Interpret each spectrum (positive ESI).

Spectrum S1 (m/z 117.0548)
70.0658 8
71.0134 16 C3H3O2+ (loss of C2H6O)
71.0498 100 C4H7O+ (loss of CH2O2)
71.0691 30
72.0815 5
73.0291 8 C3H5O2+ (loss of C2H4O)
81.0341 35 C5H5O+ (loss of 2 H2O)
85.0483 14
99.0445 75 C5H7O2+ (loss of H2O)
117.0549 83 C5H9O3+ (precursor)
Likely formula C5H8O3 ([M+H]+, ion C5H9O3+). (p = 0.81). Eluted at 1.3 min.

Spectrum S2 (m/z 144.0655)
86.0606 17 C4H8NO+ (loss of C2H2O2)
86.0970 10
87.0446 100 C4H7O2+ (loss of C2H3NO)
100.0249 10
100.0478 41
100.0761 10 C5H10NO+ (loss of CO2)
102.0554 24 C4H8NO2+ (loss of C2H2O)
104.8903 20
118.0654 14
128.0194 24
The ion is C6H10NO3+. (p = 0.99). Eluted at 1.1 min.

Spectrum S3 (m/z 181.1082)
97.0765 19 C5H9N2+ (loss of C3H4N2O)
98.0717 7 C4H8N3+ (loss of C4H5NO)
110.0717 10 C5H8N3+ (loss of C3H5NO)
121.0763 7 C7H9N2+ (loss of CH4N2O)
122.0715 5 C6H8N3+ (loss of C2H5NO)
126.0902 9
139.0979 100 C6H11N4+ (loss of C2H2O)
152.0819 3
163.0978 10 C8H11N4+ (loss of H2O)
181.1085 48 C8H13N4O+ (precursor)
Likely formula C8H12N4O ([M+H]+, ion C8H13N4O+). (p = 0.97). Eluted at 1.2 min.

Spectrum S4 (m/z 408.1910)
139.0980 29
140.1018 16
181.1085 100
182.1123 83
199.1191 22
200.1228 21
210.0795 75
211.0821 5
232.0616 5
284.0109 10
No confident match or formula. Eluted at 1.4 min.

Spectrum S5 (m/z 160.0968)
79.0549 4 C6H7+ (loss of CH7NO3)
80.0501 31 C5H6N+ (loss of C2H8O3)
81.0705 33 C6H9+ (loss of CH5NO3)
82.0657 6 C5H8N+ (loss of C2H6O3)
96.0812 6 C6H10N+ (loss of CH2O2 + H2O)
124.0759 72 C7H10NO+ (loss of 2 H2O)
142.0863 16 C7H12NO2+ (loss of H2O)
160.0968 100 C7H14NO3+ (precursor)
Likely formula C7H13NO3 ([M+H]+, ion C7H14NO3+). (p = 0.98). Eluted at 1.1 min.

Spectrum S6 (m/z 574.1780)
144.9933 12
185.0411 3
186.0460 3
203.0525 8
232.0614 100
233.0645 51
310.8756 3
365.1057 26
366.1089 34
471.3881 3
Unassigned. Eluted at 1.5 min.

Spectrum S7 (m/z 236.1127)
87.0446 20 C4H7O2+ (loss of C5H11NO4)
90.0555 69 C3H8NO2+ (loss of C6H10O4)
98.0605 39 C5H8NO+ (loss of C4H10O5)
116.0709 85 C5H10NO2+ (loss of C4H8O4)
128.0707 23 C6H10NO2+ (loss of C3H8O4)
140.0706 31 C7H10NO2+ (loss of C2H8O4)
158.0811 54 C7H12NO3+ (loss of C2H6O3)
176.0917 100 C7H14NO4+ (loss of C2H4O2)
218.1022 42 C9H16NO5+ (loss of H2O)
236.1128 88 C9H18NO6+ (precursor)
Likely formula C9H17NO6 ([M+H]+, ion C9H18NO6+). Likely class: Carboxylic acids and derivatives. (p = 0.99). Eluted at 1.2 min.

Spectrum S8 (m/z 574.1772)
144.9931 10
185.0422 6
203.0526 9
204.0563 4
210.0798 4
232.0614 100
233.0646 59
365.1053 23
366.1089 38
Unassigned. Eluted at 1.3 min.

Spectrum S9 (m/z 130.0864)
70.0658 100 C4H8N+ (loss of C2H4O2)
84.0450 13 C4H6NO+ (loss of C2H6O)
130.0864 25 C6H12NO2+ (precursor)
The ion is C6H12NO2+. (p = 0.99). Eluted at 1.2 min.

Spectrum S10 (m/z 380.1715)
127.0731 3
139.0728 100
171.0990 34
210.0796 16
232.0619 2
No annotation. Eluted at 1.3 min.

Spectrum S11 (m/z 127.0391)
71.0498 7 C4H7O+ (loss of C2O2)
81.0341 61 C5H5O+ (loss of CH2O2)
81.0704 2
85.0514 57
86.0041 3
95.0134 3
99.0445 7 C5H7O2+ (loss of CO)
109.0287 100 C6H5O2+ (loss of H2O)
116.0056 2
127.0392 83 C6H7O3+ (precursor)
The ion is C6H7O3+. Likely class: Phenols. Possibly formed in the source. (p = 1.00). Eluted at 1.4 min.

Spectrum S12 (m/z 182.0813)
91.0547 26 C7H7+ (loss of C2H5NO3)
95.0496 12 C6H7O+ (loss of C3H5NO2)
111.0444 6
119.0494 43 C8H7O+ (loss of CH5NO2)
123.0442 50 C7H7O2+ (loss of C2H5NO)
136.0757 100 C8H10NO+ (loss of CH2O2)
140.1019 5
147.0440 22 C9H7O2+ (loss of H2O + NH3)
165.0546 29 C9H9O3+ (loss of NH3)
182.0806 7 C9H12NO3+ (precursor)
Neutral formula C9H11NO3 ([M+H]+); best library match Tyrosine, SMILES NC(Cc1ccc(O)cc1)C(=O)O. (Organic acids and derivatives > Carboxylic acids and derivatives). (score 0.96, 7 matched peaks). Eluted at 1.3 min.

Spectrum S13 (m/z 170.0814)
106.0655 17 C7H8N+ (loss of CH2O2 + H2O)
107.9603 38
109.0527 16 C6H7NO+•
122.0603 22 C7H8NO+ (loss of CH4O2)
124.0759 14 C7H10NO+ (loss of CH2O2)
125.0236 16 C6H5O3+ (loss of C2H7N)
134.0602 86 C8H8NO+ (loss of 2 H2O)
149.0122 18
152.0707 100 C8H10NO2+ (loss of H2O)
170.0811 69 C8H12NO3+ (precursor)
Likely formula C8H11NO3 ([M+H]+, ion C8H12NO3+). (p = 0.94). Eluted at 1.2 min.

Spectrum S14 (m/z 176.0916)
84.0449 100 C4H6NO+ (loss of C3H8O3)
98.0604 6 C5H8NO+ (loss of C2H6O3)
99.0444 2
112.0759 3
116.0708 44 C5H10NO2+ (loss of C2H4O2)
130.0863 2
144.0654 25 C6H10NO3+ (loss of CH4O)
158.0811 7 C7H12NO3+ (loss of H2O)
159.0651 6 C7H11O4+ (loss of NH3)
176.0918 3 C7H14NO4+ (precursor)
The ion is C7H14NO4+. Likely class: Carboxylic acids and derivatives. (p = 1.00). Eluted at 1.2 min.

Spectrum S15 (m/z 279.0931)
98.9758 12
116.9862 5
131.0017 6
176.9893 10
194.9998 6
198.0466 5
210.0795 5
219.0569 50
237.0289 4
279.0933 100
No confident match or formula. Eluted at 1.5 min.

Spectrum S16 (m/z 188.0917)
71.0498 31 C4H7O+ (loss of C4H7NO3)
72.0450 8 C3H6NO+ (loss of C5H8O3)
90.0555 15 C3H8NO2+ (loss of C5H6O2)
100.0761 11 C5H10NO+ (loss of C3H4O3)
124.0759 3
128.0707 100 C6H10NO2+ (loss of C2H4O2)
142.0863 4
160.0968 4
170.0811 7 C8H12NO3+ (loss of H2O)
188.0918 10 C8H14NO4+ (precursor)
Likely formula C8H13NO4 ([M+H]+, ion C8H14NO4+). (p = 0.75). Eluted at 1.1 min.

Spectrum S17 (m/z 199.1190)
85.0766 10 C4H9N2+ (loss of C4H6N2O2)
109.0763 14 C6H9N2+ (loss of C2H6N2O2)
110.0716 62 C5H8N3+ (loss of C3H7NO2)
121.0762 34 C7H9N2+ (loss of CH6N2O2)
127.0979 23 C5H11N4+ (loss of C3H4O2)
139.0866 63 C7H11N2O+ (loss of CH4N2O)
151.0978 16 C7H11N4+ (loss of CH4O2)
163.0978 67 C8H11N4+ (loss of 2 H2O)
181.1084 80 C8H13N4O+ (loss of H2O)
199.1192 100 C8H15N4O2+ (precursor)
The ion is C8H15N4O2+. (p = 0.99). Eluted at 1.1 min.

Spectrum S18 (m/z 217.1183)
73.0291 4 C3H5O2+ (loss of C6H12N2O2)
74.0607 6 C3H8NO+ (loss of C6H9NO3)
86.0606 100 C4H8NO+ (loss of C5H9NO3)
88.0763 6 C4H10NO+ (loss of C5H7NO3)
116.0709 9 C5H10NO2+ (loss of C4H7NO2)
128.0708 10 C6H10NO2+ (loss of C3H7NO2)
140.0706 9 C7H10NO2+ (loss of C2H7NO2)
157.0110 17
158.0813 39 C7H12NO3+ (loss of C2H5NO)
200.0917 5 C9H14NO4+ (loss of NH3)
Likely formula C9H16N2O4 ([M+H]+, ion C9H17N2O4+). Likely class: Carboxylic acids and derivatives. (p = 0.88). Eluted at 1.6 min.

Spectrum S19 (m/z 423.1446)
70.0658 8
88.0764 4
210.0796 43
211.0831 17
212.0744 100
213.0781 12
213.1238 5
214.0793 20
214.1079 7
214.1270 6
Unknown. Eluted at 1.4 min.

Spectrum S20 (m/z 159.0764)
70.0658 3
72.0451 10 C3H6NO+ (loss of C3H5NO2)
83.0610 23 C4H7N2+ (loss of C2H4O3)
84.0450 10 C4H6NO+ (loss of C2H5NO2)
95.0609 3 C5H7N2+ (loss of CH2O2 + H2O)
96.0448 3 C5H6NO+ (loss of CH5NO2)
100.0397 2 C4H6NO2+ (loss of C2H5NO)
113.0712 76 C5H9N2O+ (loss of CH2O2)
117.0661 6 C4H9N2O2+ (loss of C2H2O)
159.0765 100 C6H11N2O3+ (precursor)
Neutral formula C6H10N2O3 ([M+H]+); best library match 5-hydroxyectoine, SMILES CC1=NC(C(=O)O)C(O)CN1. Isomers are not excluded. Eluted at 1.1 min.

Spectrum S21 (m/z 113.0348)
70.0294 39 C3H4NO+ (loss of HNCO)
95.0133 4
95.0244 4 C4H3N2O+ (loss of H2O)
95.0494 1
96.0085 31 C4H2NO2+ (loss of NH3)
113.0348 100 C4H5N2O2+ (precursor)
The ion is C4H5N2O2+. Likely class: Diazines. (p = 1.00). Eluted at 1.5 min.

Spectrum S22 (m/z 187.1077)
70.0659 100 C4H8N+ (loss of C4H7NO3)
82.0658 25 C5H8N+ (loss of C3H7NO3)
84.0814 53 C5H10N+ (loss of C3H5NO3)
99.0921 15 C5H11N2+ (loss of C3H4O3)
100.0761 22 C5H10NO+ (loss of C3H5NO2)
114.0553 56 C5H8NO2+ (loss of C3H7NO)
116.0709 16 C5H10NO2+ (loss of C3H5NO)
127.0868 55 C6H11N2O+ (loss of C2H4O2)
128.0708 93 C6H10NO2+ (loss of C2H5NO)
145.0973 17 C6H13N2O2+ (loss of C2H2O)
The ion is C8H15N2O3+. Likely class: Carboxylic acids and derivatives. (p = 0.99). Eluted at 1.2 min.

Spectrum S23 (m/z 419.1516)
88.0762 5 C4H10NO+
123.0112 4
125.0071 2
210.0795 100 C7H16NO4S+
211.0827 13
212.0743 75 C10H14NO2S+
212.1032 3
The ion is C14H31N2O8S2+. Likely class: Oxazinanes. (p = 0.97). Eluted at 1.3 min.

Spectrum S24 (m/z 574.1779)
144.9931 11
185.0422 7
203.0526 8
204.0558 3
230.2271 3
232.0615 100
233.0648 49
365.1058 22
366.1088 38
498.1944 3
Not annotated. Eluted at 1.4 min.

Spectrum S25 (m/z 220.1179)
71.0498 90 C4H7O+ (loss of C5H11NO4)
72.0450 6 C3H6NO+ (loss of C6H12O4)
82.0656 6 C5H8N+ (loss of C4H10O5)
90.0555 100 C3H8NO2+ (loss of C6H10O3)
100.0761 37 C5H10NO+ (loss of C4H8O4)
114.0917 12 C6H12NO+ (loss of C3H6O4)
128.0708 7 C6H10NO2+ (loss of C3H8O3)
142.0863 28 C7H12NO2+ (loss of C2H6O3)
160.0968 80 C7H14NO3+ (loss of C2H4O2)
220.1178 58 C9H18NO5+ (precursor)
Likely formula C9H17NO5 ([M+H]+, ion C9H18NO5+). (p = 0.96). Eluted at 1.5 min.
Ranked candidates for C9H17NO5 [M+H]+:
pantothenic acid, CC(C)(CO)C(O)C(=O)NCCC(=O)O, p=27%
something else, p=73%

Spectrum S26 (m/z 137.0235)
79.0549 3
81.0341 100 C5H5O+ (loss of C2O2)
81.0705 5
91.0547 14
93.0704 2
109.0288 40 C6H5O2+ (loss of CO)
109.0651 4
119.0493 5
127.0392 51
137.0233 31 C7H5O3+ (precursor)
The ion is C7H5O3+. (p = 1.00). Eluted at 1.1 min.

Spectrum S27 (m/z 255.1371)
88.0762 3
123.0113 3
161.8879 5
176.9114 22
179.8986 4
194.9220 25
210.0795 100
Not annotated. Eluted at 1.4 min.

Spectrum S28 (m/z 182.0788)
72.0814 16 C4H10N+ (loss of C3H3NaO3)
78.9528 12
83.0498 26 C5H7O+ (loss of C2H6NNaO2)
88.0399 100 C3H6NO2+ (loss of C4H7NaO)
111.0444 67 C6H7O2+ (loss of CH6NNaO)
119.9789 22
163.9687 16
164.0168 11
164.0684 66 C7H11NNaO2+ (loss of H2O)
182.0794 97 C7H13NNaO3+ (precursor)
Likely formula C7H13NO3 ([M+Na]+, ion C7H13NNaO3+). Another ion of the same compound would help confirm this. (p = 0.91). Eluted at 1.0 min.

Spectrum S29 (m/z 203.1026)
70.0658 3
72.0815 100 C4H10N+ (loss of C4H5NO4)
79.0219 3
116.0708 3
117.0745 3
142.9504 8
144.0656 8 C6H10NO3+ (loss of C2H5NO)
145.0692 23
149.0234 4
The ion is C8H15N2O4+. (p = 0.99). Eluted at 1.1 min.

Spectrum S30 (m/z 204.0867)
86.0606 3
87.0446 10 C4H7O2+ (loss of C4H7NO3)
90.0555 6 C3H8NO2+ (loss of C5H6O3)
98.0605 4 C5H8NO+ (loss of C3H6O4)
116.0708 16 C5H10NO2+ (loss of C3H4O3)
126.0551 6 C6H8NO2+ (loss of C2H6O3)
144.0655 100 C6H10NO3+ (loss of C2H4O2)
150.0550 3
176.0918 5 C7H14NO4+ (loss of CO)
204.0867 10 C8H14NO5+ (precursor)
The ion is C8H14NO5+. (p = 1.00). Eluted at 1.1 min.

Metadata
Species named by the depositors: Streptomyces
MS platform: Q Exactive
Study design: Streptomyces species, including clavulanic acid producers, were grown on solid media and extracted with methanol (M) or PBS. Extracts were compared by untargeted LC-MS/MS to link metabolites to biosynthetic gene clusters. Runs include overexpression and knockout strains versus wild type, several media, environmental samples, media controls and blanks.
Extract: methanol
Genotype: wild type
Study: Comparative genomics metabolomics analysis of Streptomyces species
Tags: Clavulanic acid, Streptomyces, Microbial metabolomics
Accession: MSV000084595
